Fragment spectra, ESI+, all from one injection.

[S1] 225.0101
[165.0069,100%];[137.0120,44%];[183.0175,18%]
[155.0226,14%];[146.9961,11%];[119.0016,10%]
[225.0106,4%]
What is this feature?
Tentative composition C7H10KN2O2S+. Observed at 2.1 min.

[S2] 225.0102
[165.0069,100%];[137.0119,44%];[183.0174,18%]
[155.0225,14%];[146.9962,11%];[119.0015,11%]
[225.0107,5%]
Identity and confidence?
Tentative composition C7H10KN2O2S+. Observed at 2.1 min.

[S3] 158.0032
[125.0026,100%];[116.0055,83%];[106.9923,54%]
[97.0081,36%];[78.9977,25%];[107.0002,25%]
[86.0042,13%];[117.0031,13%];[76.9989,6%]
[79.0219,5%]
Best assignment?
Unassigned. Observed at 2.0 min.

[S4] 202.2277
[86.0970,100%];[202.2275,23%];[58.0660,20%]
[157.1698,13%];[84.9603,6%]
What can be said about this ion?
Composition C11H28N3+; not identified further. Class: Organonitrogen compounds. Observed at 2.0 min.
Chance of each structure for C11H27N3 [M+H]+: 0.51 2,6,10-Trimethyl-2,6,10-triazaundecane, CN(C)CCCN(C)CCCN(C)C; 0.49 not listed

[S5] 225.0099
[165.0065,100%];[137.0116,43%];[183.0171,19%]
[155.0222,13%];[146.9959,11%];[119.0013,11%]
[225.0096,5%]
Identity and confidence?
Tentative composition C7H10KN2O2S+. Observed at 2.2 min.

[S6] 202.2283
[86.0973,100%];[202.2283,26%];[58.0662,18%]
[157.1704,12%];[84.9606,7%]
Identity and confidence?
Composition C11H28N3+; not identified further. Class: Organonitrogen compounds. Observed at 1.9 min.
Chance of each structure for C11H27N3 [M+H]+: 0.51 2,6,10-Trimethyl-2,6,10-triazaundecane, CN(C)CCCN(C)CCCN(C)C; 0.49 not listed

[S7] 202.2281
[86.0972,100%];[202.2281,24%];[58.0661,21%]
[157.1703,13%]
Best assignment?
Composition C11H28N3+; not identified further. Class: Organonitrogen compounds. Observed at 2.4 min.
Chance of each structure for C11H27N3 [M+H]+: 0.51 2,6,10-Trimethyl-2,6,10-triazaundecane, CN(C)CCCN(C)CCCN(C)C; 0.49 not listed

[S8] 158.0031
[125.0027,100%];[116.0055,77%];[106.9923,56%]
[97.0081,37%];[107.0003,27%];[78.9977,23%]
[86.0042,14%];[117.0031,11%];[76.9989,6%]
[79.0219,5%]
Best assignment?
No confident match or formula. Observed at 1.9 min.

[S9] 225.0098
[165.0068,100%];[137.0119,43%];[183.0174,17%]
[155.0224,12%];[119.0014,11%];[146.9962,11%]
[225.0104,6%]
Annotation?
Tentative composition C7H10KN2O2S+. Observed at 2.0 min.

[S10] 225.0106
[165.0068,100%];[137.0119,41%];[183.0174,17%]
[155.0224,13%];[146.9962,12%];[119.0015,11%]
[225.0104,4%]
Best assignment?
Tentative composition C7H10KN2O2S+. Observed at 1.9 min.

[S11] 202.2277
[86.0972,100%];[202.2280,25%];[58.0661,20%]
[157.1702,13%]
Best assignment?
Composition C11H28N3+; not identified further. Class: Organonitrogen compounds. Observed at 2.3 min.
Chance of each structure for C11H27N3 [M+H]+: 0.51 2,6,10-Trimethyl-2,6,10-triazaundecane, CN(C)CCCN(C)CCCN(C)C; 0.49 not listed

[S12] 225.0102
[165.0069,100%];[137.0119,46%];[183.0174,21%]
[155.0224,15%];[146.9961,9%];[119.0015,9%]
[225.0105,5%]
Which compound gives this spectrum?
Tentative composition C7H10KN2O2S+. Observed at 2.3 min.

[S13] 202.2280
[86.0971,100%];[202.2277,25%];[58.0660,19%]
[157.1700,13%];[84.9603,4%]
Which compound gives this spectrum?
Composition C11H28N3+; not identified further. Class: Organonitrogen compounds. Observed at 2.1 min.
Chance of each structure for C11H27N3 [M+H]+: 0.51 2,6,10-Trimethyl-2,6,10-triazaundecane, CN(C)CCCN(C)CCCN(C)C; 0.49 not listed

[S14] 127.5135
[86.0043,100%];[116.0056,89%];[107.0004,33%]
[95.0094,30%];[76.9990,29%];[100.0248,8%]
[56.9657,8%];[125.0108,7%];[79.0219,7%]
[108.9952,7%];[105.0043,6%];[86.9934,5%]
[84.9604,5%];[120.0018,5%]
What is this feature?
Unknown. Observed at 2.0 min.

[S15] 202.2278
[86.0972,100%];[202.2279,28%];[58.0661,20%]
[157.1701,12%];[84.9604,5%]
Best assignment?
Composition C11H28N3+; not identified further. Class: Organonitrogen compounds. Observed at 2.2 min.
Chance of each structure for C11H27N3 [M+H]+: 0.51 2,6,10-Trimethyl-2,6,10-triazaundecane, CN(C)CCCN(C)CCCN(C)C; 0.49 not listed

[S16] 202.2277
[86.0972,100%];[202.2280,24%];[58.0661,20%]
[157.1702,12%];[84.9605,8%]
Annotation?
Composition C11H28N3+; not identified further. Class: Organonitrogen compounds. Observed at 1.8 min.
Chance of each structure for C11H27N3 [M+H]+: 0.51 2,6,10-Trimethyl-2,6,10-triazaundecane, CN(C)CCCN(C)CCCN(C)C; 0.49 not listed

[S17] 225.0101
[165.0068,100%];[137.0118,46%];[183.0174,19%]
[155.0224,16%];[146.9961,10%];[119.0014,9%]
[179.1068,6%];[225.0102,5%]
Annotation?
Tentative composition C7H10KN2O2S+. Observed at 2.3 min.

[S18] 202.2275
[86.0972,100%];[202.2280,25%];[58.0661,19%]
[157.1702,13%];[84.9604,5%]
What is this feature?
Composition C11H28N3+; not identified further. Class: Organonitrogen compounds. Observed at 2.2 min.
Chance of each structure for C11H27N3 [M+H]+: 0.51 2,6,10-Trimethyl-2,6,10-triazaundecane, CN(C)CCCN(C)CCCN(C)C; 0.49 not listed

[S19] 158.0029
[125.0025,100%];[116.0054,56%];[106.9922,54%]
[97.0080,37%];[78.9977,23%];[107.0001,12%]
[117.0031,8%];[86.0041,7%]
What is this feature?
Not annotated. Observed at 2.2 min.

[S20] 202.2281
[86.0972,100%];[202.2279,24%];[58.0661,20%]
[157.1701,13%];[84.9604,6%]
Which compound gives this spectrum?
Composition C11H28N3+; not identified further. Class: Organonitrogen compounds. Observed at 1.9 min.
Chance of each structure for C11H27N3 [M+H]+: 0.51 2,6,10-Trimethyl-2,6,10-triazaundecane, CN(C)CCCN(C)CCCN(C)C; 0.49 not listed

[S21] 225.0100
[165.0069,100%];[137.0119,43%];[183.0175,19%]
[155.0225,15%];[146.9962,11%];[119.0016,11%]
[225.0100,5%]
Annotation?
Tentative composition C7H10KN2O2S+. Observed at 2.2 min.

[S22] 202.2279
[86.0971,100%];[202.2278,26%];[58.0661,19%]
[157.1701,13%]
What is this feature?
Composition C11H28N3+; not identified further. Class: Organonitrogen compounds. Observed at 2.3 min.
Chance of each structure for C11H27N3 [M+H]+: 0.51 2,6,10-Trimethyl-2,6,10-triazaundecane, CN(C)CCCN(C)CCCN(C)C; 0.49 not listed

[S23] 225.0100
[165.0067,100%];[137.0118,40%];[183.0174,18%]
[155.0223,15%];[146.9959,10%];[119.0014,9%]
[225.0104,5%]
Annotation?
Tentative composition C7H10KN2O2S+. Observed at 2.3 min.

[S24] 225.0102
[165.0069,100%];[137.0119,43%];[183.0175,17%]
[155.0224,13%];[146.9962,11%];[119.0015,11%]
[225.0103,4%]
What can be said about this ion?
Tentative composition C7H10KN2O2S+. Observed at 2.0 min.

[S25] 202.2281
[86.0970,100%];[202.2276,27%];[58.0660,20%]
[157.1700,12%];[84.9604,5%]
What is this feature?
Composition C11H28N3+; not identified further. Class: Organonitrogen compounds. Observed at 2.2 min.
Chance of each structure for C11H27N3 [M+H]+: 0.51 2,6,10-Trimethyl-2,6,10-triazaundecane, CN(C)CCCN(C)CCCN(C)C; 0.49 not listed

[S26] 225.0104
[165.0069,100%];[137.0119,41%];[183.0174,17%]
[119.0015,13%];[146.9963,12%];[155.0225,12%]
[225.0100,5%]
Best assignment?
Tentative composition C7H10KN2O2S+. Observed at 2.0 min.

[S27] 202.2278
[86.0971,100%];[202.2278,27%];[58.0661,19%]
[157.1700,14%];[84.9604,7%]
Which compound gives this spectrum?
Composition C11H28N3+; not identified further. Class: Organonitrogen compounds. Observed at 2.0 min.
Chance of each structure for C11H27N3 [M+H]+: 0.51 2,6,10-Trimethyl-2,6,10-triazaundecane, CN(C)CCCN(C)CCCN(C)C; 0.49 not listed

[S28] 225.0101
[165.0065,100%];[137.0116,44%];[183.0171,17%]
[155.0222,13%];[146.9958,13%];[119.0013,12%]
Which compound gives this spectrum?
Tentative composition C7H10KN2O2S+. Observed at 1.9 min.

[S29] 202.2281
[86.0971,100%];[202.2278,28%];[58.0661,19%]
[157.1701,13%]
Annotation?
Composition C11H28N3+; not identified further. Class: Organonitrogen compounds. Observed at 2.4 min.
Chance of each structure for C11H27N3 [M+H]+: 0.51 2,6,10-Trimethyl-2,6,10-triazaundecane, CN(C)CCCN(C)CCCN(C)C; 0.49 not listed

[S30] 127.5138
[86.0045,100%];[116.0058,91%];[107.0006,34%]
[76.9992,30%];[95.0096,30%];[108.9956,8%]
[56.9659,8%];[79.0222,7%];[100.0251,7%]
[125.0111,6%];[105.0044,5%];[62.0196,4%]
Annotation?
No confident match or formula. Observed at 1.9 min.

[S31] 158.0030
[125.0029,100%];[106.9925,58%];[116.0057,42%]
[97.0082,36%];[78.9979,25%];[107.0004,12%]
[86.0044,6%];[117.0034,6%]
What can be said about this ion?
Unassigned. Observed at 2.3 min.

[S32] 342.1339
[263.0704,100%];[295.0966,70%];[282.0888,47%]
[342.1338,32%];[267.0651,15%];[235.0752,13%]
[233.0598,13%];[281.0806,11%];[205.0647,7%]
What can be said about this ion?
Composition C19H20NO5+; not identified further. Observed at 1.8 min.

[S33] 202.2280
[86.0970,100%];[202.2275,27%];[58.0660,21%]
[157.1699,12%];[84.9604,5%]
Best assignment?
Composition C11H28N3+; not identified further. Class: Organonitrogen compounds. Observed at 2.1 min.
Chance of each structure for C11H27N3 [M+H]+: 0.51 2,6,10-Trimethyl-2,6,10-triazaundecane, CN(C)CCCN(C)CCCN(C)C; 0.49 not listed

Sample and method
Sample origin: Givotia madagascariensis
Acquired on: Q Exactive
Sample: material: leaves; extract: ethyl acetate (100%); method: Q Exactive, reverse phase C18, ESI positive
Title: sdiv ecometabolomics toydataset
MassIVE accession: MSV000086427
